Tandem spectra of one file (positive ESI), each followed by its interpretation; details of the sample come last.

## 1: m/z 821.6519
821.648/100.0 [precursor]; 762.574/19.5 [C43H82NNaO6P+ (C3H9N lost)]; 638.582/10.7; 819.014/0.6
-> Ion C46H91N2NaO6P+, likely [M+Na]+ of C46H91N2O6P; structure open. Elutes at 454 s.

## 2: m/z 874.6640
874.662/100.0 [precursor]; 816.645/24.5; 184.073/12.9 [C5H15NO4P+]; 787.667/9.8; 441.282/3.9; 815.577/2.8; 844.649/1.6; 815.677/1.1; 836.678/0.9; 405.262/0.9
-> Level 3: PC O-44:7 | C52H92NO7P | [M+H]+. Sum composition; the individual chains are not resolved. Elutes at 461 s.

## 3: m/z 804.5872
804.588/100.0 [precursor]; 385.273/26.3; 420.324/13.0; 663.576/7.1; 793.678/4.0; 184.072/3.5 [C5H15NO4P+]; 413.269/2.7; 414.269/2.3; 787.665/1.7; 642.625/1.6
-> Ion formula C47H83NO7P+; adduct and structure open. Class: Glycerophospholipids. Elutes at 462 s.

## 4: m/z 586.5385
551.502/100.0 [C35H67O4+ (H2O + NH3 lost)]; 313.274/45.7 [C19H37O3+]; 586.540/13.0 [precursor]; 569.512/4.4 [C35H69O5+ (NH3 lost)]; 341.308/2.5; 239.235/2.0
-> diacylglycerol; DG 16:0_16:0; C35H68O5; [M+NH4]+. Elutes at 477 s.

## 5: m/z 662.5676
627.531/100.0 [C41H71O4+ (H2O + NH3 lost)]; 662.572/81.7 [precursor]; 339.288/59.9 [C21H39O3+]; 645.547/48.8 [C41H73O5+ (NH3 lost)]; 363.290/12.3 [C23H39O3+]; 313.274/11.7 [C19H37O3+]; 389.304/10.4 [C25H41O3+]; 289.253/7.3 [C20H33O+]; 271.241/5.6 [C20H31+]; 315.269/5.1 [C22H35O+]
-> Fragments are those of a diacylglycerol. Mass fits DG 38:4, C41H72O5, as [M+NH4]+. Elutes at 480 s.

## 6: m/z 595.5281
577.520/100.0 [C37H69O4+ (H2O lost)]; 577.572/57.6; 236.234/17.4; 313.272/14.2 [C19H37O3+]; 237.243/13.2; 339.290/10.9 [C21H39O3+]; 370.354/6.3; 559.567/5.2; 369.348/4.2; 254.255/3.0
-> Ion C37H71O5+, likely [M+H]+ of C37H70O5; structure open. Class: Glycerolipids. Elutes at 485 s.

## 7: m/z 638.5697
603.534/100.0 [C39H71O4+ (H2O + NH3 lost)]; 339.290/93.3 [C21H39O3+]; 638.572/27.8 [precursor]; 621.546/10.1 [C39H73O5+ (NH3 lost)]; 265.252/3.1
-> Ion C39H76NO5+, likely [M+NH4]+ of C39H72O5; structure open. Class: Glycerolipids. Elutes at 485 s.

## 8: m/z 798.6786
780.670/100.0 [C47H90NO7+ (H2O lost)]; 618.614/48.4 [C41H80NO2+ (C6H12O6 lost)]; 798.682/40.7 [precursor]; 264.267/17.1 [C18H34N+]; 600.606/12.8 [C41H78NO+ (C6H14O7 lost)]; 636.625/5.1 [C41H82NO3+ (C6H10O5 lost)]; 391.284/4.4 [C24H39O4+]; 602.632/3.8; 250.252/2.7; 282.277/2.3
-> Ion C47H92NO8+, likely [M+H]+ of C47H91NO8; structure open. Class: Sphingolipids. Elutes at 490 s.

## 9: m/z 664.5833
629.547/100.0 [C41H73O4+ (H2O + NH3 lost)]; 664.583/51.3 [precursor]; 647.553/21.7; 339.289/15.0 [C21H39O3+]; 646.617/10.0; 341.305/6.6 [C21H41O3+]; 365.304/5.9 [C23H41O3+]; 367.317/5.9 [C23H43O3+]; 363.289/4.8 [C23H39O3+]; 628.597/4.6
-> Ion C41H78NO5+, likely [M+NH4]+ of C41H74O5; structure open. Class: Glycerolipids. Elutes at 498 s.

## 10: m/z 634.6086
616.601/100.0 [C41H78NO2+ (H2O lost)]; 262.252/32.5 [C18H32N+]; 634.611/24.1 [precursor]; 598.583/9.1; 250.253/7.4 [C17H32N+]; 280.266/5.9; 264.272/2.8
-> Ion C41H80NO3+, likely [M+H]+ of C41H79NO3; structure open. Elutes at 500 s.

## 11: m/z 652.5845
617.548/100.0 [C40H73O4+ (H2O + NH3 lost)]; 652.586/32.2 [precursor]; 353.306/15.9 [C22H41O3+]; 339.287/14.8 [C21H39O3+]; 634.614/9.4; 635.565/7.4 [C40H75O5+ (NH3 lost)]; 355.319/3.1; 327.290/2.0
-> Ion C40H78NO5+, likely [M+NH4]+ of C40H74O5; structure open. Class: Glycerolipids. Elutes at 503 s.

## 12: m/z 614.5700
579.534/100.0 [C37H71O4+ (H2O + NH3 lost)]; 341.305/21.1 [C21H41O3+]; 313.274/20.1 [C19H37O3+]; 614.571/17.1 [precursor]; 597.544/3.8; 327.289/3.1
-> Head-group and chain ions give diacylglycerol: DG 16:0_18:0, C37H72O5, [M+NH4]+. Elutes at 506 s.

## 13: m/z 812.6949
794.685/100.0 [C48H92NO7+ (H2O lost)]; 812.692/56.5 [precursor]; 632.634/45.5 [C42H82NO2+ (C6H12O6 lost)]; 264.269/21.8 [C18H34N+]; 614.625/12.3 [C42H80NO+ (C6H14O7 lost)]; 650.647/7.4 [C42H84NO3+ (C6H10O5 lost)]; 602.621/2.8; 282.278/2.6; 671.631/2.5
-> Ion C48H94NO8+, likely [M+H]+ of C48H93NO8; structure open. Class: Sphingolipids. Elutes at 506 s.

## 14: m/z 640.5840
605.549/100.0 [C39H73O4+ (H2O + NH3 lost)]; 341.304/53.9 [C21H41O3+]; 339.289/47.8 [C21H39O3+]; 640.586/39.8 [precursor]; 623.562/6.9 [C39H75O5+ (NH3 lost)]; 367.317/2.6; 313.274/2.2
-> diacylglycerol; DG 18:0_18:1; C39H74O5; [M+NH4]+. Elutes at 508 s.

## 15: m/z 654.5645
636.632/100.0; 654.567/76.1 [precursor]; 381.300/41.2 [C23H41O4+]; 355.284/34.1 [C21H39O4+]; 549.486/30.1 [C35H65O4+ (C4H11NO2 lost)]; 383.318/19.0 [C23H43O4+]; 619.550/14.0; 619.575/13.0; 644.594/12.6; 282.276/11.4
-> Lipid: TG 36:1 (C39H72O6, [M+NH4]+). Sum composition; the individual chains are not resolved. Elutes at 508 s.

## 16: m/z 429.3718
429.372/100.0 [precursor]; 165.090/23.2 [C10H13O2+]; 401.350/12.0; 205.121/5.5 [C13H17O2+]; 191.109/4.9; 317.241/4.8; 201.130/3.3; 163.112/3.2 [C11H15O+]; 383.326/2.8; 401.329/1.7
-> Ion formula C29H49O2+; adduct and structure open. Elutes at 513 s.

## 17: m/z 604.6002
604.601/100.0 [precursor]; 236.236/27.2 [C16H30N+]; 264.268/12.5 [C18H34N+]; 586.591/6.0 [C40H76NO+ (H2O lost)]; 254.244/5.2; 586.612/3.5; 574.576/3.2; 250.250/2.8; 207.101/2.6; 282.283/2.1
-> Ion formula C40H78NO2+; adduct and structure open. Class: Sphingolipids. Elutes at 513 s.

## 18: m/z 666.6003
631.561/100.0 [C41H75O4+ (H2O + NH3 lost)]; 666.598/22.8 [precursor]; 339.288/11.7 [C21H39O3+]; 367.319/11.4 [C23H43O3+]; 649.577/5.5 [C41H77O5+ (NH3 lost)]
-> Ion C41H80NO5+, likely [M+NH4]+ of C41H76O5; structure open. Class: Glycerolipids. Elutes at 515 s.

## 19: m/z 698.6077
369.351/100.0 [C27H45+]; 698.607/49.9 [precursor]; 663.570/10.8 [C45H75O3+ (H2O + NH3 lost)]; 295.226/8.8 [C18H31O3+]; 161.132/2.6; 277.216/2.5; 147.116/2.5
-> Ion C45H80NO4+, likely [M+NH4]+ of C45H76O4; structure open. Class: Steroids and steroid derivatives. Elutes at 516 s.

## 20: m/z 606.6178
606.617/100.0 [precursor]; 588.606/24.5 [C40H78NO+ (H2O lost)]; 266.284/20.0 [C18H36N+]; 340.358/8.4 [C22H46NO+]; 284.292/3.7 [C18H38NO+]; 604.676/1.1; 526.423/0.6
-> Ion formula C40H80NO2+; adduct and structure open. Class: Sphingolipids. Elutes at 518 s.

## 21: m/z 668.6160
633.578/100.0 [C41H77O4+ (H2O + NH3 lost)]; 650.643/27.1; 339.289/15.5 [C21H39O3+]; 369.338/15.2 [C23H45O3+]; 632.627/3.8; 651.575/3.5; 318.300/3.0; 265.258/2.8; 650.688/2.8; 282.275/2.7
-> Ion C41H82NO5+, likely [M+NH4]+ of C41H78O5; structure open. Class: Glycerolipids. Elutes at 519 s.

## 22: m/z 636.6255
618.617/100.0 [C41H80NO2+ (H2O lost)]; 264.268/42.1 [C18H34N+]; 636.628/23.6 [precursor]; 600.604/8.9 [C41H78NO+ (2 H2O lost)]; 282.278/6.0 [C18H36NO+]; 252.268/3.8; 588.605/3.2; 278.283/2.0
-> [M+H]+ of Cer 18:1;O2/23:0, C41H81NO3 (rule-based lipid annotation). Double-bond positions are not determined. Elutes at 521 s.

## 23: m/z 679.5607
369.351/100.0 [C27H45+]; 679.551/29.2; 311.222/16.6 [C18H31O4+]; 293.211/9.0 [C18H29O3+]; 623.359/6.8; 577.332/6.5; 59.063/5.0; 288.166/4.6; 289.206/3.5; 579.465/3.3
-> Ion formula C45H75O4+; adduct and structure open. Class: Steroids and steroid derivatives. Elutes at 528 s.

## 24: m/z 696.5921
369.351/100.0 [C27H45+]; 696.592/16.3 [precursor]; 293.210/11.0 [C18H29O3+]; 679.566/9.9 [C45H75O4+ (NH3 lost)]; 311.220/7.8 [C18H31O4+]; 581.539/4.1; 161.134/2.3
-> Ion C45H78NO4+, likely [M+NH4]+ of C45H74O4; structure open. Class: Steroids and steroid derivatives. Elutes at 528 s.

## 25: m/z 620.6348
620.630/100.0 [precursor]; 602.622/36.5 [C41H80NO+ (H2O lost)]; 266.285/23.7 [C18H36N+]; 230.248/13.9 [C14H32NO+]; 354.370/12.3 [C23H48NO+]; 603.568/7.3; 284.296/3.7 [C18H38NO+]; 538.409/2.8; 525.197/2.0; 230.179/1.4
-> Ion formula C41H82NO2+; adduct and structure open. Elutes at 533 s.

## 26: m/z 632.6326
632.633/100.0 [precursor]; 264.268/42.7 [C18H34N+]; 614.623/10.2 [C42H80NO+ (H2O lost)]; 282.279/6.9 [C18H36NO+]; 252.268/3.9 [C17H34N+]; 602.620/2.7 [C41H80NO+ (CH2O lost)]; 368.387/1.5
-> Ion formula C42H82NO2+; adduct and structure open. Class: Sphingolipids. Elutes at 536 s.

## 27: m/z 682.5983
682.598/100.0 [precursor]; 409.330/36.4 [C25H45O4+]; 385.342/30.3; 383.316/27.9 [C23H43O4+]; 577.520/27.5 [C37H69O4+ (C4H11NO2 lost)]; 665.454/11.0; 664.655/7.7; 523.477/6.4; 437.352/6.1; 633.628/5.9
-> Ion formula probably C41H80NO6+. Elutes at 537 s.

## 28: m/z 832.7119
832.710/100.0 [precursor]; 770.592/10.3; 184.072/9.8 [C5H15NO4P+]; 772.590/8.8; 815.674/8.6; 369.351/6.8 [C27H45+]; 772.544/3.8; 559.425/2.9; 547.454/2.9; 754.591/2.7
-> Level 3: PC O-40:0 | C48H98NO7P | [M+H]+. Elutes at 539 s.

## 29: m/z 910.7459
875.710/100.0; 893.724/85.8 [C55H98NaO7+ (NH3 lost)]; 613.479/45.4; 575.506/42.3 [C37H67O4+]; 549.485/32.9; 599.500/25.4; 573.487/14.8; 619.474/11.3; 615.493/9.4; 611.469/9.0
-> Ion formula C55H101NNaO7+; adduct and structure open. Another ion of the same compound would help confirm this. Elutes at 542 s.

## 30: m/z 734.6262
734.624/100.0 [precursor]; 437.361/16.0 [C27H49O4+]; 439.374/12.0; 435.346/11.6 [C27H47O4+]; 601.520/11.1 [C39H69O4+ (C6H15NO2 lost)]; 573.487/6.7 [C37H65O4+ (C8H19NO2 lost)]; 461.360/5.5 [C29H49O4+]; 717.602/5.5 [C45H81O6+ (NH3 lost)]; 517.425/5.5 [C33H57O4+]; 489.392/4.2 [C31H53O4+]
-> Level 3: TG 42:3 | C45H80O6 | [M+NH4]+. Elutes at 543 s.

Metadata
Method: positive mode
Run type: pooled QC
Study: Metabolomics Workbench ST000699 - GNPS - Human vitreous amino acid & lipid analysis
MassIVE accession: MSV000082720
